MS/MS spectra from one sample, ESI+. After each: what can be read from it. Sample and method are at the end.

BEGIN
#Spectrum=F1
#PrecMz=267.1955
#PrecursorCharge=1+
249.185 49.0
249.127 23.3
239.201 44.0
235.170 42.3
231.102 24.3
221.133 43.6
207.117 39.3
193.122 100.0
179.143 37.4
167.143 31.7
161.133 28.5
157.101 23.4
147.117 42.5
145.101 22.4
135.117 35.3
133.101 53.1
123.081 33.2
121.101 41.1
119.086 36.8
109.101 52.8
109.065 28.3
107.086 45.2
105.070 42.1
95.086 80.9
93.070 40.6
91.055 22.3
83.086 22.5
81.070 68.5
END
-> The ion is C16H27O3+. Eluted at 607 s.
Fragment ions: m/z 81.070 C6H9+; m/z 83.086 C6H11+; m/z 91.055 C7H7+; m/z 93.070 C7H9+; m/z 95.086 C7H11+; m/z 105.070 C8H9+; m/z 107.086 C8H11+; m/z 109.065 C7H9O+; m/z 109.101 C8H13+; m/z 119.086 C9H11+; m/z 121.101 C9H13+; m/z 123.081 C8H11O+; m/z 133.101 C10H13+; m/z 135.117 C10H15+; m/z 147.117 C11H15+; m/z 161.133 C12H17+; m/z 167.143 C11H19O+; m/z 179.143 C12H19O+ (C4H8O2 lost); m/z 193.122 C12H17O2+ (C4H10O lost); m/z 235.170 C15H23O2+ (CH4O lost); m/z 239.201 C15H27O2+ (CO lost); m/z 249.185 C16H25O2+ (H2O lost)

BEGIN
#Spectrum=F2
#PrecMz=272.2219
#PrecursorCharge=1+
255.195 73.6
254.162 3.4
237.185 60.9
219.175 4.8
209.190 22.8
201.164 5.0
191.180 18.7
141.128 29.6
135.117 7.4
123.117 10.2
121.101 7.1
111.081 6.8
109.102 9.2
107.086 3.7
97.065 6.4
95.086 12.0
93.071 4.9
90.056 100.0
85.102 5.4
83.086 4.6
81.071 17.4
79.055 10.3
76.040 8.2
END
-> The ion is C15H30NO3+. Eluted at 612 s.
Fragment ions: m/z 76.040 C2H6NO2+; m/z 79.055 C6H7+; m/z 81.071 C6H9+; m/z 83.086 C6H11+; m/z 85.102 C6H13+; m/z 90.056 C3H8NO2+; m/z 93.071 C7H9+; m/z 95.086 C7H11+; m/z 97.065 C6H9O+; m/z 109.102 C8H13+; m/z 111.081 C7H11O+; m/z 121.101 C9H13+; m/z 123.117 C9H15+; m/z 135.117 C10H15+; m/z 141.128 C9H17O+; m/z 191.180 C14H23+ (CH7NO3 lost); m/z 201.164 C15H21+ (H9NO3 lost); m/z 209.190 C14H25O+ (CH5NO2 lost); m/z 219.175 C15H23O+ (2 H2O + NH3 lost); m/z 237.185 C15H25O2+ (H2O + NH3 lost); m/z 255.195 C15H27O3+ (NH3 lost)

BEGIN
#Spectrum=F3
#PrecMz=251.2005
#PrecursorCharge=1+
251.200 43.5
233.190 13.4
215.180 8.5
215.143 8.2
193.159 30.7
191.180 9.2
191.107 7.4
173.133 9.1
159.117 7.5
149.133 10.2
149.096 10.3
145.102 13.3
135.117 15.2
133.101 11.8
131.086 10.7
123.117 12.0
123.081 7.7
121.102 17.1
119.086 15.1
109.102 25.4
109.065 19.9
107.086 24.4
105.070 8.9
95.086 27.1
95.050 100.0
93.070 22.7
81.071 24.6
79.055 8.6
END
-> The ion is C16H27O2+. Eluted at 614 s.
Fragment ions: m/z 79.055 C6H7+; m/z 81.071 C6H9+; m/z 93.070 C7H9+; m/z 95.050 C6H7O+; m/z 95.086 C7H11+; m/z 105.070 C8H9+; m/z 107.086 C8H11+; m/z 109.065 C7H9O+; m/z 109.102 C8H13+; m/z 119.086 C9H11+; m/z 121.102 C9H13+; m/z 123.081 C8H11O+; m/z 123.117 C9H15+; m/z 131.086 C10H11+; m/z 133.101 C10H13+; m/z 135.117 C10H15+; m/z 149.096 C10H13O+; m/z 149.133 C11H17+; m/z 173.133 C13H17+ (C3H10O2 lost); m/z 191.180 C14H23+ (C2H4O2 lost); m/z 193.159 C13H21O+ (C3H6O lost); m/z 215.180 C16H23+ (2 H2O lost); m/z 233.190 C16H25O+ (H2O lost); m/z 251.200 precursor

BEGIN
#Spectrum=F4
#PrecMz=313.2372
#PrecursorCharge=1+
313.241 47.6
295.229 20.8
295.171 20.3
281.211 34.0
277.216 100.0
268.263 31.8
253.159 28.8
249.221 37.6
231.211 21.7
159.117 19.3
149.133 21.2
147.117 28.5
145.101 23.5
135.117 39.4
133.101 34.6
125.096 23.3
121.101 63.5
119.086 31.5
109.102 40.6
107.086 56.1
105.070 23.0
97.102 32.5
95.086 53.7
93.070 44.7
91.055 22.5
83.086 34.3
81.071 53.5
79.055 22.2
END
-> The ion is C18H33O4+. Eluted at 616 s.
Fragment ions: m/z 79.055 C6H7+; m/z 81.071 C6H9+; m/z 83.086 C6H11+; m/z 91.055 C7H7+; m/z 93.070 C7H9+; m/z 95.086 C7H11+; m/z 97.102 C7H13+; m/z 105.070 C8H9+; m/z 107.086 C8H11+; m/z 109.102 C8H13+; m/z 119.086 C9H11+; m/z 121.101 C9H13+; m/z 125.096 C8H13O+; m/z 133.101 C10H13+; m/z 135.117 C10H15+; m/z 147.117 C11H15+; m/z 149.133 C11H17+; m/z 159.117 C12H15+; m/z 231.211 C17H27+ (CH6O4 lost); m/z 249.221 C17H29O+ (CH2O2 + H2O lost); m/z 277.216 C18H29O2+ (2 H2O lost); m/z 281.211 C17H29O3+ (CH4O lost); m/z 313.241 precursor

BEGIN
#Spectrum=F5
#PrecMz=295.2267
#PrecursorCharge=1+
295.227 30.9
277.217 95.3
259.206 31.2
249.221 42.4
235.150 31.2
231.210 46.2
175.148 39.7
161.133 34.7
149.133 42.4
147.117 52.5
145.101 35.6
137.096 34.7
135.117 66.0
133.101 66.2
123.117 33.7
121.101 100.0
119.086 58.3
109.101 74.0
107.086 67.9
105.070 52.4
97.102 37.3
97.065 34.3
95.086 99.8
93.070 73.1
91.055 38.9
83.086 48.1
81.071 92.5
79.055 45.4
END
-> The ion is C18H31O3+. May be an in-source fragment of F4. Eluted at 616 s.
Fragment ions: m/z 79.055 C6H7+; m/z 81.071 C6H9+; m/z 83.086 C6H11+; m/z 91.055 C7H7+; m/z 93.070 C7H9+; m/z 95.086 C7H11+; m/z 97.065 C6H9O+; m/z 97.102 C7H13+; m/z 105.070 C8H9+; m/z 107.086 C8H11+; m/z 109.101 C8H13+; m/z 119.086 C9H11+; m/z 121.101 C9H13+; m/z 123.117 C9H15+; m/z 133.101 C10H13+; m/z 135.117 C10H15+; m/z 137.096 C9H13O+; m/z 147.117 C11H15+; m/z 149.133 C11H17+; m/z 161.133 C12H17+; m/z 175.148 C13H19+; m/z 231.210 C17H27+ (CH2O2 + H2O lost); m/z 249.221 C17H29O+ (CH2O2 lost); m/z 259.206 C18H27O+ (2 H2O lost); m/z 277.217 C18H29O2+ (H2O lost); m/z 295.227 precursor

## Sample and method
Source given for the study: environmental samples
Mass spectrometer: Q Exactive
Preparation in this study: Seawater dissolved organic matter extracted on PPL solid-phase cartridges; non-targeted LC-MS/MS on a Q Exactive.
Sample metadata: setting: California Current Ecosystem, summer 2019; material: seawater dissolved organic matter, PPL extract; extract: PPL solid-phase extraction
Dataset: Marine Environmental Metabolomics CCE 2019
Tags: Metabolomics, Dissolved Organic Matter, DOM, Environmental Metabolomics, California Current Ecosystem
